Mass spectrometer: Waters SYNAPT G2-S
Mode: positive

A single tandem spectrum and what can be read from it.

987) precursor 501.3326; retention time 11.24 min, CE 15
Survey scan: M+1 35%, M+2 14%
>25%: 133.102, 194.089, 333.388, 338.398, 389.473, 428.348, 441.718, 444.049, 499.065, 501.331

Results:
987 (501.3326): Not annotated.
